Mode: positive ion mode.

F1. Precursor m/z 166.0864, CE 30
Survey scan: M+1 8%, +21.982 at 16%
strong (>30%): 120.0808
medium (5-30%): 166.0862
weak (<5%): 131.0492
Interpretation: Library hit: Phenylalanine; C9H11NO2; [M+H]+; c1ccc(CC(N)C(=O)O)cc1. Elutes at 405 s.
Peak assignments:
120.0808: C8H10N+ (loss of CH2O2)
131.0492: C9H7O+ (loss of H2O + NH3)
166.0862: C9H12NO2+ precursor

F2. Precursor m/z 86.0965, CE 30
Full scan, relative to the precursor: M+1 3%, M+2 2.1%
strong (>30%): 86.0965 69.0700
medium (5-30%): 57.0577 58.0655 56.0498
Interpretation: The ion is C5H12N+. Possibly formed in the source. Elutes at 423 s.
Peak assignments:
56.0498: C3H6N+ (loss of C2H6)
58.0655: C3H8N+ (loss of C2H4)
69.0700: C5H9+ (loss of NH3)
86.0965: C5H12N+ precursor

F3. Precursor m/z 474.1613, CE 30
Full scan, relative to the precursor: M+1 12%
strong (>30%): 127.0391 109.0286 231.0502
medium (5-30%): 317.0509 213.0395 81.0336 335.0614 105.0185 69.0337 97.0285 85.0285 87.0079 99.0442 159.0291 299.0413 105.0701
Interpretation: The ion is C20H28NO12+. Elutes at 422 s.
Peak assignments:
69.0337: C4H5O+
81.0336: C5H5O+
85.0285: C4H5O2+
87.0079: C3H3O3+
97.0285: C5H5O2+
99.0442: C5H7O2+
105.0185: C3H5O4+
105.0701: C8H9+
109.0286: C6H5O2+
127.0391: C6H7O3+
159.0291: C6H7O5+
213.0395: C9H9O6+
231.0502: C9H11O7+
317.0509: C12H13O10+ (loss of C8H15NO2)
335.0614: C12H15O11+ (loss of C8H13NO)

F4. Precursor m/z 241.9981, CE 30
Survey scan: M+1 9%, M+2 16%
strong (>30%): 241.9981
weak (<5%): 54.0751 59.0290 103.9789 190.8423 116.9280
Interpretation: Not annotated. Elutes at 406 s.

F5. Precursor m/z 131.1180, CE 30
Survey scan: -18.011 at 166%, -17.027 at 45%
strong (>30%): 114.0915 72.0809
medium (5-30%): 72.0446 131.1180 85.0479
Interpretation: [M+H]+ of C6H14N2O: N-acetylputrescine, CC(=O)NCCCCN. Elutes at 403 s.
Candidates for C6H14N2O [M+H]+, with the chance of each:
N-acetylputrescine, CC(=O)NCCCCN 0.99
not listed 0.01
Peak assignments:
72.0446: C3H6NO+ (loss of C3H9N)
72.0809: C4H10N+ from *CCCCN
114.0915: C6H12NO+ (loss of NH3)
131.1180: C6H15N2O+ precursor

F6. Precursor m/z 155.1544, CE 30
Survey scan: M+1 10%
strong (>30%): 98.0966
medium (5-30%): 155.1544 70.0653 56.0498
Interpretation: Ion C9H19N2+, likely [M+H]+ of C9H18N2; structure open. Elutes at 417 s.
Candidates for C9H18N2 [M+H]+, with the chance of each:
N,N'-bis(prop-2-enyl)propane-1,3-diamine, C=CCNCCCNCC=C 0.25
not listed 0.75
Peak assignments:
56.0498: C3H6N+ (loss of C6H13N)
70.0653: C4H8N+ (loss of C5H11N)
98.0966: C6H12N+ (loss of C3H7N)
155.1544: C9H19N2+ precursor

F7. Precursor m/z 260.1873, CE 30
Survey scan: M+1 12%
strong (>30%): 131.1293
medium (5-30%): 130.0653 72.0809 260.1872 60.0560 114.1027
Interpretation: Ion C14H22N5+, likely [M+H]+ of C14H21N5; structure open. Elutes at 412 s.
Candidates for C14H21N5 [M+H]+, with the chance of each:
N=C(N)NCCCCNCc1c[nH]c2ccccc12 0.46
N=C(NCCCCN)NCc1c[nH]c2ccccc12 0.08
N=C(N)N(CCCCN)Cc1c[nH]c2ccccc12 (in silico) 0.03
not listed 0.43
Peak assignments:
72.0809: C4H10N+ (loss of C10H12N4)
114.1027: C5H12N3+ (loss of C9H10N2)
130.0653: C9H8N+ (loss of C5H14N4)
131.1293: C5H15N4+ (loss of C9H7N)
260.1872: C14H22N5+ precursor

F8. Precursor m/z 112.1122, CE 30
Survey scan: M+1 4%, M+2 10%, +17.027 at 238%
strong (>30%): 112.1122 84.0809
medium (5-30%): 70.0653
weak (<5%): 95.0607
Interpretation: The ion is C7H14N+. Possibly formed in the source. Elutes at 406 s.
Peak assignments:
70.0653: C4H8N+ (loss of C3H6)
84.0809: C5H10N+ (loss of C2H4)
112.1122: C7H14N+ precursor

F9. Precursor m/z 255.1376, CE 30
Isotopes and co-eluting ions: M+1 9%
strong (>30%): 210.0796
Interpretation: No confident match or formula. Elutes at 403 s.

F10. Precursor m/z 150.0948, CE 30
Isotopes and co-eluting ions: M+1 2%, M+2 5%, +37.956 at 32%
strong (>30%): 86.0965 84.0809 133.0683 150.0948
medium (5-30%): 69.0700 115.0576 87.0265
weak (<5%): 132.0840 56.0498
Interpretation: Ion C6H16NOS+, likely [M+H]+ of C6H15NOS; structure open. Elutes at 420 s.
Candidates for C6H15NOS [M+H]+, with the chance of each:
5-methylsulfinylpentan-1-amine, CS(=O)CCCCCN 0.32
not listed 0.68
Peak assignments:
69.0700: C5H9+ (loss of CH7NOS)
84.0809: C5H10N+ (loss of CH6OS)
86.0965: C5H12N+ (loss of CH4OS)
87.0265: C4H7S+ (loss of C2H9NO)
115.0576: C6H11S+ (loss of H2O + NH3)
132.0840: C6H14NS+ (loss of H2O)
133.0683: C6H13OS+ (loss of NH3)
150.0948: C6H16NOS+ precursor

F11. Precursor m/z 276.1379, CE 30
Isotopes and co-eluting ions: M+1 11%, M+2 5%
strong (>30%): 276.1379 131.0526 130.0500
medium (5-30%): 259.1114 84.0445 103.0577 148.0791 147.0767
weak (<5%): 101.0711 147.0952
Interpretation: Ion formula probably C11H22N3O3S+. Elutes at 402 s.
Peak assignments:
84.0445: C4H6NO+ (loss of C7H16N2O2S)
101.0711: C4H9N2O+ (loss of C7H13NO2S)
103.0577: C5H11S+ (loss of C6H11N3O3)
130.0500: C5H8NO3+ (loss of C6H14N2S)
131.0526: C6H11OS+ (loss of C5H11N3O2)
147.0767: C5H11N2O3+ (loss of C6H11NS)
147.0952: C6H15N2S+ (loss of C5H7NO3)
148.0791: C6H14NOS+ (loss of C5H8N2O2)
259.1114: C11H19N2O3S+ (loss of NH3)
276.1379: C11H22N3O3S+ precursor

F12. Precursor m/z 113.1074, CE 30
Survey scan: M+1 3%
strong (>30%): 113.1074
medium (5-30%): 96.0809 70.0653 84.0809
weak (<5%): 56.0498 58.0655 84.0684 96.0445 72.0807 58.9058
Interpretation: Ion C6H13N2+, likely [M+H]+ of C6H12N2; structure open. Elutes at 419 s.
Peak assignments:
56.0498: C3H6N+ (loss of C3H7N)
58.0655: C3H8N+ (loss of C3H5N)
70.0653: C4H8N+ (loss of C2H5N)
72.0807: C4H10N+ (loss of C2H3N)
84.0809: C5H10N+ (loss of CH3N)
96.0809: C6H10N+ (loss of NH3)
113.1074: C6H13N2+ precursor

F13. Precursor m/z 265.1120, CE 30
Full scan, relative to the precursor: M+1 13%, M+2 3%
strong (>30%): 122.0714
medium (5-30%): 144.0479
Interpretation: The ion is C12H17N4OS+. Elutes at 400 s.
Peak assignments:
122.0714: C6H8N3+ (loss of C6H9NOS)
144.0479: C6H10NOS+ (loss of C6H7N3)

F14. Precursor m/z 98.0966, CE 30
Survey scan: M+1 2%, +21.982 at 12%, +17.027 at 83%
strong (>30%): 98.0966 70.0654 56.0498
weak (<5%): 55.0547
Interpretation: The ion is C6H12N+. Elutes at 418 s.
Peak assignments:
55.0547: C4H7+ (loss of C2H5N)
56.0498: C3H6N+ (loss of C3H6)
70.0654: C4H8N+ (loss of C2H4)
98.0966: C6H12N+ precursor

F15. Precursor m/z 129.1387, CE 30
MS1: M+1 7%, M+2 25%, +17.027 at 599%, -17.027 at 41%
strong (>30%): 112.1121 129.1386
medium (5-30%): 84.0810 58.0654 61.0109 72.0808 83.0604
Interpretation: The ion is C7H17N2+. Possibly formed in the source. Elutes at 404 s.
Peak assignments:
58.0654: C3H8N+ (loss of C4H9N)
72.0808: C4H10N+ (loss of C3H7N)
84.0810: C5H10N+ (loss of C2H7N)
112.1121: C7H14N+ (loss of NH3)
129.1386: C7H17N2+ precursor

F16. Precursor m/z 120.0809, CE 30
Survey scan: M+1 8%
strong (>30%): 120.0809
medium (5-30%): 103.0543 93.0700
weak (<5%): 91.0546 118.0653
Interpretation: The ion is C8H10N+. Elutes at 405 s.
Peak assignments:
91.0546: C7H7+ (loss of CH3N)
93.0700: C7H9+ (loss of HCN)
103.0543: C8H7+ (loss of NH3)
120.0809: C8H10N+ precursor

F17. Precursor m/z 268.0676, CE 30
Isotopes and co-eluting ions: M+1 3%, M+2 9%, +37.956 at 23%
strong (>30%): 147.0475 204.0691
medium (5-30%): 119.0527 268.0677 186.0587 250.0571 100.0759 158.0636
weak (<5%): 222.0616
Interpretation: Ion C9H18NO4S2+, likely [M+H]+ of C9H17NO4S2; structure open. Elutes at 418 s.
Peak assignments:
100.0759: C5H10NO+ (loss of C4H8O3S2)
119.0527: C5H11OS+ (loss of C4H7NO3S)
147.0475: C6H11O2S+ (loss of C3H7NO2S)
158.0636: C7H12NOS+ (loss of C2H6O3S)
186.0587: C8H12NO2S+ (loss of CH6O2S)
204.0691: C8H14NO3S+ (loss of CH4OS)
222.0616: C8H16NO2S2+ (loss of CH2O2)
250.0571: C9H16NO3S2+ (loss of H2O)
268.0677: C9H18NO4S2+ precursor

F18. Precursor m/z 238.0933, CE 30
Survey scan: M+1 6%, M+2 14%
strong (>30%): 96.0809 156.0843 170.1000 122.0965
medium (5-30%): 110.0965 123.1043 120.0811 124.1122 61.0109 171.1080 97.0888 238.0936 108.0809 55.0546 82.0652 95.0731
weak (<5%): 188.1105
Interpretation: Precursor ion composition C9H20NO2S2+; no structure assigned. Elutes at 414 s.
Peak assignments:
55.0546: C4H7+ (loss of C5H13NO2S2)
61.0109: C2H5S+ (loss of C7H15NO2S)
82.0652: C5H8N+ (loss of C4H12O2S2)
96.0809: C6H10N+ (loss of C3H10O2S2)
108.0809: C7H10N+ (loss of C2H10O2S2)
110.0965: C7H12N+ (loss of C2H8O2S2)
120.0811: C8H10N+ (loss of CH10O2S2)
122.0965: C8H12N+ (loss of CH8O2S2)
124.1122: C8H14N+ (loss of CH6O2S2)
156.0843: C8H14NS+ (loss of CH6O2S)
170.1000: C9H16NS+ (loss of H4O2S)
188.1105: C9H18NOS+ (loss of H2OS)
238.0936: C9H20NO2S2+ precursor

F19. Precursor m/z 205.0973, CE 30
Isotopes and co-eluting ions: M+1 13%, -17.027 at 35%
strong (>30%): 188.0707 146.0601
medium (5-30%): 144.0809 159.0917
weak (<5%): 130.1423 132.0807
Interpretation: [M+H]+ of Tryptophan (C11H12N2O2); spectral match. NC(Cc1c[nH]c2ccccc12)C(=O)O Could also be O=C(O)CNCc1c[nH]c2ccccc12. Elutes at 405 s.
Peak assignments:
132.0807: C9H10N+ (loss of C2H3NO2)
144.0809: C10H10N+ (loss of CH3NO2)
146.0601: C9H8NO+ (loss of C2H5NO)
159.0917: C10H11N2+ (loss of CH2O2)
188.0707: C11H10NO2+ (loss of NH3)

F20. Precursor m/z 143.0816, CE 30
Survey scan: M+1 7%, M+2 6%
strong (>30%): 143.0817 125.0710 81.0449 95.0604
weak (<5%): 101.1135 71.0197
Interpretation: Ion C6H11N2O2+, likely [M+H]+ of C6H10N2O2; structure open. Elutes at 404 s.
Peak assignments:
81.0449: C4H5N2+ (loss of C2H6O2)
95.0604: C5H7N2+ (loss of CH4O2)
125.0710: C6H9N2O+ (loss of H2O)
143.0817: C6H11N2O2+ precursor

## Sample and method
Species: Arabidopsis thaliana
Mass spectrometer: Thermo Q Exactive HF hybrid Orbitrap
Method: HILIC amide, positive mode
Material: plant tissue
Title: Arabidopsis Nit1 knockout metabolomics
Accession: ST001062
